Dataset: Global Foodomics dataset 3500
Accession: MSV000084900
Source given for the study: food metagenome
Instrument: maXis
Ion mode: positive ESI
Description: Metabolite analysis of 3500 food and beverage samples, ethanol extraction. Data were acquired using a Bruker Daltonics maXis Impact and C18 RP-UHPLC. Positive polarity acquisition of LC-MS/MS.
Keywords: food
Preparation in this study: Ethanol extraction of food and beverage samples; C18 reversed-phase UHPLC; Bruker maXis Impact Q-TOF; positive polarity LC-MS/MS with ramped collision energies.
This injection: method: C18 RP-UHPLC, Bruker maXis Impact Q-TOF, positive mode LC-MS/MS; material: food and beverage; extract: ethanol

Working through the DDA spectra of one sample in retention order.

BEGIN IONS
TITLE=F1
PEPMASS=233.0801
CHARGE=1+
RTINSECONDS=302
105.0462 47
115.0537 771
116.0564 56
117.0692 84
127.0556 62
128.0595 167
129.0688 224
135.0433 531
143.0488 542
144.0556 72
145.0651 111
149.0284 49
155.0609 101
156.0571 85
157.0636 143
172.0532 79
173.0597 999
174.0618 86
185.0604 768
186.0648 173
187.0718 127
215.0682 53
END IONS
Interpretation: Ion formula C13H13O4+; adduct and structure open.
Annotated peaks: 215.0682 C13H11O3+ (H2O lost); 185.0604 C12H9O2+ (CH4O2 lost); 173.0597 C11H9O2+ (C2H4O2 lost); 157.0636 C11H9O+ (C2H4O3 lost); 145.0651 C10H9O+ (C3H4O3 lost); 143.0488 C10H7O+ (C3H6O3 lost); 135.0433 C8H7O2+ (C5H6O2 lost); 129.0688 C10H9+; 127.0556 C10H7+; 117.0692 C9H9+; 115.0537 C9H7+

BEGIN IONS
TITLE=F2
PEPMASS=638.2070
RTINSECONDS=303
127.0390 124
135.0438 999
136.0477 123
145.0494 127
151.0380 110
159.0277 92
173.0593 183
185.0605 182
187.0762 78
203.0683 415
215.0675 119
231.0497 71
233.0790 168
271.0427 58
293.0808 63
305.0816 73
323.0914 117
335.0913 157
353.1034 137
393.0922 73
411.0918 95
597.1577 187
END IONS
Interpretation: Not annotated.

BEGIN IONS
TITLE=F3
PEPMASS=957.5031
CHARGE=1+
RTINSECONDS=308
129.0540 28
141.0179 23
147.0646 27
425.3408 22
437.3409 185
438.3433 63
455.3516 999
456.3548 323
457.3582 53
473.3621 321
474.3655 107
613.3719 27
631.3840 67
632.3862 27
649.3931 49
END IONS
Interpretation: Ion C48H77O19+, likely [M+H]+ of C48H76O19; structure open.
Annotated peaks: 473.3621 C30H49O4+; 455.3516 C30H47O3+; 437.3409 C30H45O2+

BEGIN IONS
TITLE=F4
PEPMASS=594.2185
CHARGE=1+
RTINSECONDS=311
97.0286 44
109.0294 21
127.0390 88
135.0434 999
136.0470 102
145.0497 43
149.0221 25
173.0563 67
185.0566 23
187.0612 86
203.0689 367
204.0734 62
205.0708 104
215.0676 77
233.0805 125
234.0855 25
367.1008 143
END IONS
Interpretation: Ion C28H36NO13+, likely [M+NH4]+ of C28H32O13; structure open.
Annotated peaks: 367.1008 C17H19O9+; 233.0805 C13H13O4+; 215.0676 C13H11O3+; 203.0689 C12H11O3+; 187.0612 C8H11O5+; 145.0497 C6H9O4+; 135.0434 C8H7O2+; 127.0390 C6H7O3+; 97.0286 C5H5O2+

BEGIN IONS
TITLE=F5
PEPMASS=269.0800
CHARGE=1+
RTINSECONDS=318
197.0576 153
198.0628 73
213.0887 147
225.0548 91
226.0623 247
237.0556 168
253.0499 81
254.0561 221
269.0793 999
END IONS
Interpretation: Ion C16H13O4+, likely [M+H]+ of C16H12O4; structure open.
Annotated peaks: 269.0793 precursor; 253.0499 C15H9O4+ (CH4 lost); 237.0556 C15H9O3+ (CH4O lost); 225.0548 C14H9O3+ (C2H4O lost); 213.0887 C14H13O2+ (C2O2 lost); 197.0576 C13H9O2+ (C3H4O2 lost)
Structure candidates for C16H12O4 [M+H]+, most likely first: Formononetin, COc1ccc(-c2coc3cc(O)ccc3c2=O)cc1: 10%; other: 90%

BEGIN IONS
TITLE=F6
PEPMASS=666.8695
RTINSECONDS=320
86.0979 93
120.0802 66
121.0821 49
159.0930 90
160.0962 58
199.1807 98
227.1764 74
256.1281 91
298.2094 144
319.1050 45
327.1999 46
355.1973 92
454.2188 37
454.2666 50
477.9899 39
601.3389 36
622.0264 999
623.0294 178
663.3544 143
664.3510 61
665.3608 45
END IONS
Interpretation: Not annotated.

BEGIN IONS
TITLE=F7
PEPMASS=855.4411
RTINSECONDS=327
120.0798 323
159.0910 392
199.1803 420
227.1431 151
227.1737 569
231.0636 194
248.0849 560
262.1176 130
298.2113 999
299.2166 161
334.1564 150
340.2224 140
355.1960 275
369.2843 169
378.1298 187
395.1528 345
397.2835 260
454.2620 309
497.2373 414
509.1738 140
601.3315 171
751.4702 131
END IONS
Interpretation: Unknown.

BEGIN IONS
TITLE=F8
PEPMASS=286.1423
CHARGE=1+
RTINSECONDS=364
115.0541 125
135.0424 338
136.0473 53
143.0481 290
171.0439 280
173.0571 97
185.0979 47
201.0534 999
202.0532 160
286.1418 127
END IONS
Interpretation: C17H19NO3, seen as [M+H]+. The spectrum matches Piperine, O=C(C=CC=Cc1ccc2c(c1)OCO2)N1CCCCC1 (MSI level 2).
Annotated peaks: 286.1418 precursor; 201.0534 C12H9O3+ from *C(=O)C=CC=Cc1ccc2c(c1)OCO2; 171.0439 C11H7O2+; 143.0481 C10H7O+; 135.0424 C8H7O2+; 115.0541 C9H7+

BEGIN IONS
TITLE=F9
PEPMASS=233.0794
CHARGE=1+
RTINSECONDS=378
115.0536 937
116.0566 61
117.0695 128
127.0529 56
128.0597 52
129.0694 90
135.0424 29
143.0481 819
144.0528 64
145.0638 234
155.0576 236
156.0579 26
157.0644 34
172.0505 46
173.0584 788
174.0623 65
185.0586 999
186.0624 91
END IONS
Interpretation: Ion formula C13H13O4+; adduct and structure open.
Annotated peaks: 185.0586 C12H9O2+ (CH4O2 lost); 173.0584 C11H9O2+ (C2H4O2 lost); 145.0638 C10H9O+ (C3H4O3 lost); 143.0481 C10H7O+ (C3H6O3 lost); 129.0694 C10H9+; 127.0529 C10H7+; 117.0695 C9H9+; 115.0536 C9H7+
Structure candidates for C13H12O4 [M+H]+, most likely first: methyl (2E,4E)-5-(1,3-benzodioxol-5-yl)penta-2,4-dienoate, COC(=O)C=CC=Cc1ccc2c(c1)OCO2: 6%; O=C1CC2Cc3cc4c(cc3CC2O1)OCO4: 4%; 5-(1,3-benzodioxol-5-yl)-3-methylpenta-2,4-dienoic acid, CC(C=Cc1ccc2c(c1)OCO2)=CC(=O)O: 4%; other: 86%

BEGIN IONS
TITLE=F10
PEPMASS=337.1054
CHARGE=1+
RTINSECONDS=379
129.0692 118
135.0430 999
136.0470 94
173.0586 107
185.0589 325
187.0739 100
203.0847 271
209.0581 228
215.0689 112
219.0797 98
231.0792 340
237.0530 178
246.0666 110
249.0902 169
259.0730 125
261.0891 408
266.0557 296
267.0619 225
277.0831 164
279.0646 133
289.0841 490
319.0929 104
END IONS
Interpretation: Neutral formula C20H18O6 ([M+H-H2O]+); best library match Sesamin, SMILES c1cc2c(cc1C1OCC3C(c4ccc5c(c4)OCO5)OCC13)OCO2.
Annotated peaks: 319.0929 C20H15O4+ (H2O lost); 289.0841 C19H13O3+ (CH4O2 lost); 279.0646 C17H11O4+ (C3H6O lost); 277.0831 C18H13O3+ (C2H4O2 lost); 267.0619 C16H11O4+ (C4H6O lost); 261.0891 C18H13O2+ (C2H4O3 lost); 259.0730 C18H11O2+ (C2H6O3 lost); 249.0902 C17H13O2+ (C3H4O3 lost); 237.0530 C15H9O3+; 231.0792 C17H11O+; 219.0797 C16H11O+; 215.0689 C13H11O3+; 209.0581 C14H9O2+; 203.0847 C16H11+; 187.0739 C12H11O2+; 185.0589 C12H9O2+; 173.0586 C11H9O2+; 135.0430 C8H7O2+; 129.0692 C10H9+

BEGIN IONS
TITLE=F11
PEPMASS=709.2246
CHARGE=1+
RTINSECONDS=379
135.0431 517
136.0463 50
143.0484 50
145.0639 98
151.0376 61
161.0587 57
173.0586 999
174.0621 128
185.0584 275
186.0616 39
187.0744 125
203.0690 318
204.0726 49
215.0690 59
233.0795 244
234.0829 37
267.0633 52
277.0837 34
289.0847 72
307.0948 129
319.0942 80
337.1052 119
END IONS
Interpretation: Ion formula C40H37O12+; adduct and structure open.
Annotated peaks: 337.1052 C20H17O5+; 319.0942 C20H15O4+; 307.0948 C19H15O4+; 289.0847 C19H13O3+; 267.0633 C16H11O4+; 233.0795 C13H13O4+; 215.0690 C13H11O3+; 203.0690 C12H11O3+; 187.0744 C12H11O2+; 185.0584 C12H9O2+; 173.0586 C11H9O2+; 161.0587 C10H9O2+; 151.0376 C8H7O3+; 145.0639 C10H9O+; 143.0484 C10H7O+; 135.0431 C8H7O2+
Structure candidates for C20H18O6 [2M+H]+, most likely first: Sesamin, c1cc2c(cc1C1OCC3C(c4ccc5c(c4)OCO5)OCC13)OCO2: 30%; other: 70%

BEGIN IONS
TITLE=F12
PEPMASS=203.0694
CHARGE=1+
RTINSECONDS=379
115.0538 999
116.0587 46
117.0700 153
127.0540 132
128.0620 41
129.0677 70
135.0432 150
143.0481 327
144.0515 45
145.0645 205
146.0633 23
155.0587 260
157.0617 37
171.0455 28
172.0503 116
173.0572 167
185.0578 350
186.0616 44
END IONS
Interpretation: Ion formula C12H11O3+; adduct and structure open.
Annotated peaks: 185.0578 C12H9O2+ (H2O lost); 145.0645 C10H9O+ (C2H2O2 lost); 143.0481 C10H7O+ (C2H4O2 lost); 135.0432 C8H7O2+ (C4H4O lost); 127.0540 C10H7+ (C2H4O3 lost); 117.0700 C9H9+ (C3H2O3 lost); 115.0538 C9H7+ (C3H4O3 lost)

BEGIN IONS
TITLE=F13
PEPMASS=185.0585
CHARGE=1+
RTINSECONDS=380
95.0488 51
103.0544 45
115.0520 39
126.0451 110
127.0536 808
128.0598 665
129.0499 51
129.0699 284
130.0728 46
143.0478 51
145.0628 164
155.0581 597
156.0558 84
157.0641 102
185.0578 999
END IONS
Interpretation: Ion formula C12H9O2+; adduct and structure open.
Annotated peaks: 185.0578 precursor; 143.0478 C10H7O+ (C2H2O lost); 129.0699 C10H9+ (C2O2 lost); 127.0536 C10H7+ (C2H2O2 lost); 103.0544 C8H7+ (C4H2O2 lost)
Structure candidates for C12H10O3 [M+H-H2O]+, most likely first: 2-Naphthoxyacetic acid, O=C(O)COc1ccc2ccccc2c1: 13%; other: 87%

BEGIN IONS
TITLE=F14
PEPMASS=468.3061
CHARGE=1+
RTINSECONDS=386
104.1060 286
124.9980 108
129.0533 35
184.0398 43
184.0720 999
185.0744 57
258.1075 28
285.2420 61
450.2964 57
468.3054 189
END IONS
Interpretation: lysophosphatidylcholine; LPC 14:0; C22H46NO7P; [M+H]+.
Annotated peaks: 468.3054 precursor; 450.2964 C22H45NO6P+ (H2O lost); 285.2420 C17H33O3+; 184.0720 C5H15NO4P+; 124.9980 C2H6O4P+; 104.1060 C5H14NO+

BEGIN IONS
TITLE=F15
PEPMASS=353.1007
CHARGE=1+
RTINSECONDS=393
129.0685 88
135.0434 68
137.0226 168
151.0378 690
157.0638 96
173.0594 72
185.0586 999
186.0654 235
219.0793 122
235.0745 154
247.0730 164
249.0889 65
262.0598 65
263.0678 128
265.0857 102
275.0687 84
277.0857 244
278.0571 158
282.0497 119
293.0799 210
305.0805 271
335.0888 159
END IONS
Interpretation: Ion formula C20H17O6+; adduct and structure open.
Annotated peaks: 335.0888 C20H15O5+ (H2O lost); 305.0805 C19H13O4+ (CH4O2 lost); 293.0799 C18H13O4+ (C2H4O2 lost); 277.0857 C18H13O3+ (C2H4O3 lost); 275.0687 C18H11O3+ (C2H6O3 lost); 265.0857 C17H13O3+ (C3H4O3 lost); 263.0678 C17H11O3+ (C3H6O3 lost); 249.0889 C17H13O2+; 247.0730 C17H11O2+; 235.0745 C16H11O2+; 219.0793 C16H11O+; 185.0586 C12H9O2+; 173.0594 C11H9O2+; 157.0638 C11H9O+; 151.0378 C8H7O3+; 137.0226 C7H5O3+; 135.0434 C8H7O2+; 129.0685 C10H9+

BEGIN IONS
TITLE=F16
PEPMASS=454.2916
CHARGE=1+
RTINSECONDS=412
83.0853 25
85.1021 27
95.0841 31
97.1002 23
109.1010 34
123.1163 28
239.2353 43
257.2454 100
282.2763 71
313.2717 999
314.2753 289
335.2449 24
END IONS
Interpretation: Fragments are those of a lysophosphatidylethanolamine. Mass fits LPE 16:0, C21H44NO7P, as [M+H]+.
Annotated peaks: 313.2717 C19H37O3+; 282.2763 C18H36NO+; 257.2454 C16H33O2+; 239.2353 C16H31O+

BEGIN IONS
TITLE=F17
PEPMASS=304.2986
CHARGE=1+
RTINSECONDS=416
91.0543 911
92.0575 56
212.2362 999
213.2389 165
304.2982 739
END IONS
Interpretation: [M]+ of C21H38N: Benzododecinium, CCCCCCCCCCCC[N+](C)(C)Cc1ccccc1, or an isomer much like it.
Annotated peaks: 304.2982 precursor; 212.2362 C14H30N+ (C7H8 lost); 91.0543 C7H7+
Structure candidates for C21H38N [M]+, most likely first: Benzododecinium, CCCCCCCCCCCC[N+](C)(C)Cc1ccccc1: 97%; other: 3%

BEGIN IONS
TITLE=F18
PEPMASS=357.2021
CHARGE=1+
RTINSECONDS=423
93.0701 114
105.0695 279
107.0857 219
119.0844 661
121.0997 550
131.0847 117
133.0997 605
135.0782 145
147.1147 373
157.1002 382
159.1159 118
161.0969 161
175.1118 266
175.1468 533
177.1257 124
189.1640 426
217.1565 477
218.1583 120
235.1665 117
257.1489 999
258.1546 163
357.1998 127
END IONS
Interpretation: Ion C20H30NaO4+, likely [M+Na]+ of C20H30O4; structure open.
Annotated peaks: 357.1998 precursor; 257.1489 C15H22NaO2+; 189.1640 C14H21+; 175.1118 C12H15O+; 161.0969 C11H13O+; 135.0782 C7H12NaO+; 107.0857 C8H11+; 105.0695 C8H9+; 93.0701 C7H9+
Structure candidates for C20H30O4 [M+Na]+, most likely first: Crispanone, CC=C(C)C(=O)OC1C=C(C)CCC2(O)C(C(C)C)CC(=O)C12C: 18%; Lapidine, CC=C(C)C(=O)OC1CC(C)=CC(=O)C2(C)CCC(O)(C(C)C)C12: 9%; other: 73%

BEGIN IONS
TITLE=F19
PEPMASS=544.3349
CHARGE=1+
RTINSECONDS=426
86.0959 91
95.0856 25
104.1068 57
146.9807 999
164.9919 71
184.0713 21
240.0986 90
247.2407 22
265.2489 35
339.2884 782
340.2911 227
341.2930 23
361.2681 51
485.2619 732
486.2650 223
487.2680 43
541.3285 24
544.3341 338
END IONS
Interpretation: Ion C26H52NNaO7P+, likely [M+Na]+ of C26H52NO7P; structure open. Likely class: Glycerophospholipids.
Annotated peaks: 485.2619 C23H43NaO7P+ (C3H9N lost); 164.9919 C2H7NaO5P+; 146.9807 C2H5NaO4P+; 104.1068 C5H14NO+; 86.0959 C5H12N+

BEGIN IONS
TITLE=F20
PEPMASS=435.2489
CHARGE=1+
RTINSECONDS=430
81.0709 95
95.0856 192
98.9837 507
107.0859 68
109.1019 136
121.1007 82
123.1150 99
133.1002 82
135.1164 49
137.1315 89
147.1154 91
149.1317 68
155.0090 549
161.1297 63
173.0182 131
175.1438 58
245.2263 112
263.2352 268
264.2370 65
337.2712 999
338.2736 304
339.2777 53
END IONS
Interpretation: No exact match. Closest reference: LPA 18:1 ([M+H]+ 437.2663), shifted by -2.0157 (-H2). (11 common, 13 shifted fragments) Ion C21H40O7P+, neutral C21H39O7P. Most simply two fewer hydrogens (one more ring or double bond), position undetermined. Treat the relationship as a lead only.
Annotated peaks: 337.2712 C21H37O3+ (H3PO4 lost); 263.2352 C18H31O+; 245.2263 C18H29+; 155.0090 C3H8O5P+; 149.1317 C11H17+; 147.1154 C11H15+; 137.1315 C10H17+; 135.1164 C10H15+; 133.1002 C10H13+; 123.1150 C9H15+; 121.1007 C9H13+; 109.1019 C8H13+; 107.0859 C8H11+; 98.9837 H4O4P+; 95.0856 C7H11+; 81.0709 C6H9+

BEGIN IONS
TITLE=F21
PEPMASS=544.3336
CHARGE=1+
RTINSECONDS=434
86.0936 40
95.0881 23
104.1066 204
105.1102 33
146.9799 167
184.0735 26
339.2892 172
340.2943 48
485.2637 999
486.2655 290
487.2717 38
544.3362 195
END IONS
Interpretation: C26H52NO7P, [M+Na]+: LPC 18:1 or an isomer (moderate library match).
Annotated peaks: 544.3362 precursor; 485.2637 C23H43NaO7P+ (C3H9N lost); 104.1066 C5H14NO+

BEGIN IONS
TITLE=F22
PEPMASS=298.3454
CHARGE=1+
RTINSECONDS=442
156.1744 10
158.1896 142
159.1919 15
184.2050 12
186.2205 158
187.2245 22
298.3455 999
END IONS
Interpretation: Ion formula C20H44N+; adduct and structure open.
Annotated peaks: 298.3455 precursor; 186.2205 C12H28N+; 184.2050 C12H26N+; 158.1896 C10H24N+; 156.1744 C10H22N+

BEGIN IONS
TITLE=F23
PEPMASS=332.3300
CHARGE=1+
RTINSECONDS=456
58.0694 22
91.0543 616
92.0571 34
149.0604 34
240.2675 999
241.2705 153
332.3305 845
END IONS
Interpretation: [M]+ of C23H42N: Benzyl-dimethyl-tetradecylammonium, CCCCCCCCCCCCCC[N+](C)(C)Cc1ccccc1, or an isomer much like it.
Annotated peaks: 332.3305 precursor; 240.2675 C16H34N+ (C7H8 lost); 91.0543 C7H7+
Structure candidates for C23H42N [M]+, most likely first: Benzyl-dimethyl-tetradecylammonium, CCCCCCCCCCCCCC[N+](C)(C)Cc1ccccc1: 97%; other: 3%

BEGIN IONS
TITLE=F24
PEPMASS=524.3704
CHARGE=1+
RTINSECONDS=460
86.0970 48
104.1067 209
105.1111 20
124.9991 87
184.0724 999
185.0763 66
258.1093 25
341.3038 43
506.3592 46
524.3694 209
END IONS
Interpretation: lysophosphatidylcholine; LPC 18:0; C26H54NO7P; [M+H]+.
Annotated peaks: 524.3694 precursor; 506.3592 C26H53NO6P+ (H2O lost); 341.3038 C21H41O3+; 184.0724 C5H15NO4P+; 124.9991 C2H6O4P+; 104.1067 C5H14NO+; 86.0970 C5H12N+

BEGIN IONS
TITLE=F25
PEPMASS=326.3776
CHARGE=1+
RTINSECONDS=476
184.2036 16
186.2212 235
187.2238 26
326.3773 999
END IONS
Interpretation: [M]+ of C22H48N: Didecyl-dimethylammonium, CCCCCCCCCC[N+](C)(C)CCCCCCCCCC, or an isomer much like it.
Annotated peaks: 326.3773 precursor; 186.2212 C12H28N+; 184.2036 C12H26N+
Structure candidates for C22H48N [M]+, most likely first: Didecyl-dimethylammonium, CCCCCCCCCC[N+](C)(C)CCCCCCCCCC: 96%; other: 4%
